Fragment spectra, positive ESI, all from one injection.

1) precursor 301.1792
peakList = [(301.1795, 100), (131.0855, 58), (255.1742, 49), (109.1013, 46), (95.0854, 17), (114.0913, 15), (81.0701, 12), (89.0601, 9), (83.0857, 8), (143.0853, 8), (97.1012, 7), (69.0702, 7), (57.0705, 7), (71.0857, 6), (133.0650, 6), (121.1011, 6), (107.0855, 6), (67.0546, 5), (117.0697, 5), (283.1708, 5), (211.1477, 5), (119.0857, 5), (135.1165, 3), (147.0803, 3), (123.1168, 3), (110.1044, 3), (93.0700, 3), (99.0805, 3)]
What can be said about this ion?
Composition C19H25O3+; not identified further. Retention 4.8 min.
Assigned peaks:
- 57.0705 C4H9+
- 67.0546 C5H7+
- 69.0702 C5H9+
- 71.0857 C5H11+
- 81.0701 C6H9+
- 83.0857 C6H11+
- 93.0700 C7H9+
- 95.0854 C7H11+
- 97.1012 C7H13+
- 99.0805 C6H11O+
- 107.0855 C8H11+
- 109.1013 C8H13+
- 117.0697 C9H9+
- 119.0857 C9H11+
- 123.1168 C9H15+
- 131.0855 C10H11+
- 133.0650 C9H9O+
- 135.1165 C10H15+
- 143.0853 C11H11+
- 147.0803 C10H11O+
- 211.1477 C16H19+ (loss of C3H6O3)
- 255.1742 C18H23O+ (loss of CH2O2)
- 283.1708 C19H23O2+ (loss of H2O)
- 301.1795 C19H25O3+ (precursor)

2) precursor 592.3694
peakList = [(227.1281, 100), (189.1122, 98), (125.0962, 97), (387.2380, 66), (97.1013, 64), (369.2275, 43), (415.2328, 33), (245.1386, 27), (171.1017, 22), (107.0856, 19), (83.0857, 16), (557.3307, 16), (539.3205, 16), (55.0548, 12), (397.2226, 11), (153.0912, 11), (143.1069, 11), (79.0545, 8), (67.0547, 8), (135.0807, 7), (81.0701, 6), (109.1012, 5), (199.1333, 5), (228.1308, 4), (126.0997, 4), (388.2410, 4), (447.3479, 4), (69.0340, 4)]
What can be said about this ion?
Likely formula C29H50O11 ([M+NH4]+, ion C29H54NO11+). Retention 4.8 min.
Assigned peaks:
- 55.0548 C4H7+
- 67.0547 C5H7+
- 79.0545 C6H7+
- 81.0701 C6H9+
- 83.0857 C6H11+
- 97.1013 C7H13+
- 107.0856 C8H11+
- 109.1012 C8H13+
- 125.0962 C8H13O+
- 135.0807 C9H11O+
- 143.1069 C8H15O2+
- 153.0912 C9H13O2+
- 171.1017 C9H15O3+
- 189.1122 C9H17O4+
- 199.1333 C11H19O3+
- 227.1281 C12H19O4+
- 245.1386 C12H21O5+
- 369.2275 C20H33O6+
- 387.2380 C20H35O7+
- 415.2328 C21H35O8+
- 447.3479 C28H47O4+
- 539.3205 C29H47O9+ (loss of 2 H2O + NH3)
- 557.3307 C29H49O10+ (loss of H2O + NH3)

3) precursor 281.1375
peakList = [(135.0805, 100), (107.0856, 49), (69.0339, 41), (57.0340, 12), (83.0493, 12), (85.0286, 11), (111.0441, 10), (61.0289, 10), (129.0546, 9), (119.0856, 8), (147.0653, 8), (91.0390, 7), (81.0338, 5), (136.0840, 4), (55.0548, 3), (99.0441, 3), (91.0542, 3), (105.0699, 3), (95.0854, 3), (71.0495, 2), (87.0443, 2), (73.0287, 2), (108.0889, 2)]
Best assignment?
Composition C15H21O5+; not identified further. Retention 4.8 min.
Assigned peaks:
- 57.0340 C3H5O+
- 61.0289 C2H5O2+
- 69.0339 C4H5O+
- 81.0338 C5H5O+
- 83.0493 C5H7O+
- 85.0286 C4H5O2+
- 91.0390 C3H7O3+
- 107.0856 C8H11+
- 111.0441 C6H7O2+
- 119.0856 C9H11+
- 129.0546 C6H9O3+
- 135.0805 C9H11O+
- 147.0653 C6H11O4+
Structure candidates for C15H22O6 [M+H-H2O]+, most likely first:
- Cc1ccc(C2OC(CO)C(O)C(C(O)CO)O2)cc1C: 0.27
- Cc1ccc(C2OCC(O)C(C(O)C(O)CO)O2)cc1C: 0.09
- Cc1ccc(C2OCC(O)C(C(O)C(O)CO)O2)c(C)c1: 0.07
- not listed: 0.57

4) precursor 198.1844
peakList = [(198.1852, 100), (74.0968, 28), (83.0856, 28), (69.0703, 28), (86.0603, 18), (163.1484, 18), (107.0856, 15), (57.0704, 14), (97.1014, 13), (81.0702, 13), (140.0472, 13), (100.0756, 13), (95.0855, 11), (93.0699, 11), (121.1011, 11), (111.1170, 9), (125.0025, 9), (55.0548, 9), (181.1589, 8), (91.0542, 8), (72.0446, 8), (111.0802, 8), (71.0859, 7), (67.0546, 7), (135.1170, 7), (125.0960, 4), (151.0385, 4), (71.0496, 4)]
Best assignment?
Likely formula C12H23NO ([M+H]+, ion C12H24NO+). Retention 4.8 min.
Assigned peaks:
- 55.0548 C4H7+
- 57.0704 C4H9+
- 67.0546 C5H7+
- 69.0703 C5H9+
- 71.0496 C4H7O+
- 71.0859 C5H11+
- 72.0446 C3H6NO+
- 74.0968 C4H12N+
- 81.0702 C6H9+
- 83.0856 C6H11+
- 86.0603 C4H8NO+
- 91.0542 C7H7+
- 93.0699 C7H9+
- 95.0855 C7H11+
- 97.1014 C7H13+
- 100.0756 C5H10NO+ (loss of C7H14)
- 107.0856 C8H11+ (loss of C4H13NO)
- 111.0802 C7H11O+ (loss of C5H13N)
- 111.1170 C8H15+ (loss of C4H9NO)
- 125.0960 C8H13O+ (loss of C4H11N)
- 135.1170 C10H15+ (loss of C2H9NO)
- 163.1484 C12H19+ (loss of H2O + NH3)
- 181.1589 C12H21O+ (loss of NH3)
- 198.1852 C12H24NO+ (precursor)

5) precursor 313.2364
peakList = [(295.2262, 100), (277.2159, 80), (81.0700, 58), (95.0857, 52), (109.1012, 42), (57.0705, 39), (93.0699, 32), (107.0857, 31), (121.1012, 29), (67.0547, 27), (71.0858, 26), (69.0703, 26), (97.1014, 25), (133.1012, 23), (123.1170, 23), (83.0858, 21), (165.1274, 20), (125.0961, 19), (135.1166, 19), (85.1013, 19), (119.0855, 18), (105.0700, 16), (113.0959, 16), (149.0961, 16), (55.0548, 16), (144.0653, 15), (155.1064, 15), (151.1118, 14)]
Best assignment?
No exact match. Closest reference: FA 18:2;O3 ([M+H-H2O]+ 311.2217), shifted by +2.0157 (+H2). That gives C18H33O4+. Likely change: two more hydrogens (a reduced form). The link is tentative. Retention 4.8 min.
Assigned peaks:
- 55.0548 C4H7+
- 57.0705 C4H9+
- 67.0547 C5H7+
- 69.0703 C5H9+
- 71.0858 C5H11+
- 81.0700 C6H9+
- 83.0858 C6H11+
- 85.1013 C6H13+
- 93.0699 C7H9+
- 95.0857 C7H11+
- 97.1014 C7H13+
- 105.0700 C8H9+
- 107.0857 C8H11+
- 109.1012 C8H13+
- 113.0959 C7H13O+
- 119.0855 C9H11+
- 123.1170 C9H15+
- 125.0961 C8H13O+
- 133.1012 C10H13+
- 135.1166 C10H15+
- 149.0961 C10H13O+
- 151.1118 C10H15O+
- 165.1274 C11H17O+
- 277.2159 C18H29O2+ (loss of 2 H2O)
- 295.2262 C18H31O3+ (loss of H2O)

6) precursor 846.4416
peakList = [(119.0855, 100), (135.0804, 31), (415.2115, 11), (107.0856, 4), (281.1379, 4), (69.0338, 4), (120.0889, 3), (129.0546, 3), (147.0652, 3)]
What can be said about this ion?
Not annotated. Retention 4.8 min.

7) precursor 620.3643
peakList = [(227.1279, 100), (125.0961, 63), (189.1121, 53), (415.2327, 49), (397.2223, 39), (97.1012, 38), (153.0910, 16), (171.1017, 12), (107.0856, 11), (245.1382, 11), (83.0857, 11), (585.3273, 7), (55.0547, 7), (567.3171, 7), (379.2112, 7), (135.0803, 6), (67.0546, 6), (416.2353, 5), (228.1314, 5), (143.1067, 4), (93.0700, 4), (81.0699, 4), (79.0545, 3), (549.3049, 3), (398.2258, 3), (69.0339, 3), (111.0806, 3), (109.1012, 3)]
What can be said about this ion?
Best ion formula, uncertain: C30H54NO12+. Retention 4.8 min.
Assigned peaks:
- 55.0547 C4H7+
- 67.0546 C5H7+
- 83.0857 C6H11+
- 97.1012 C7H13+
- 107.0856 C8H11+
- 125.0961 C8H13O+
- 135.0803 C9H11O+
- 143.1067 C8H15O2+
- 153.0910 C9H13O2+
- 171.1017 C9H15O3+
- 189.1121 C9H17O4+
- 227.1279 C12H19O4+
- 245.1382 C12H21O5+
- 397.2223 C21H33O7+
- 415.2327 C21H35O8+
- 567.3171 C30H47O10+ (loss of 2 H2O + NH3)
- 585.3273 C30H49O11+ (loss of H2O + NH3)

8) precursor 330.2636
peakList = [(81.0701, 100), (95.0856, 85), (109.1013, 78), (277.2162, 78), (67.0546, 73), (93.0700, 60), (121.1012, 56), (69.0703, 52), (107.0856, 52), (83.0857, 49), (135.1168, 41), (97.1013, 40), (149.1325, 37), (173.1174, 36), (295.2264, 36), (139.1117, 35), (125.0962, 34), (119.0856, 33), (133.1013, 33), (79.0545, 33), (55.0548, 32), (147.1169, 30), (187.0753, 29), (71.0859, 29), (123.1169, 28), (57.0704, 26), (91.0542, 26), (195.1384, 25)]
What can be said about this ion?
Likely formula C18H32O4 ([M+NH4]+, ion C18H36NO4+). Retention 4.9 min.
Assigned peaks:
- 55.0548 C4H7+
- 57.0704 C4H9+
- 67.0546 C5H7+
- 69.0703 C5H9+
- 71.0859 C5H11+
- 79.0545 C6H7+
- 81.0701 C6H9+
- 83.0857 C6H11+
- 91.0542 C7H7+
- 93.0700 C7H9+
- 95.0856 C7H11+
- 97.1013 C7H13+
- 107.0856 C8H11+
- 109.1013 C8H13+
- 119.0856 C9H11+
- 123.1169 C9H15+
- 125.0962 C8H13O+
- 133.1013 C10H13+
- 135.1168 C10H15+
- 139.1117 C9H15O+
- 147.1169 C11H15+
- 149.1325 C11H17+
- 173.1174 C9H17O3+
- 277.2162 C18H29O2+ (loss of 2 H2O + NH3)
- 295.2264 C18H31O3+ (loss of H2O + NH3)

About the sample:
Source: Homo sapiens
Instrument: Q Exactive
Study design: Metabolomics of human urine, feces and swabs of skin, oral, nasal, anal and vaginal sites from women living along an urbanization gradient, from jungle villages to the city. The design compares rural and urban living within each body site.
Sample metadata: method: C18 positive ESI, Q Exactive
Dataset: Amerindians UrbanizationGradient
Keywords: feces, urine, skin, urban
Accession: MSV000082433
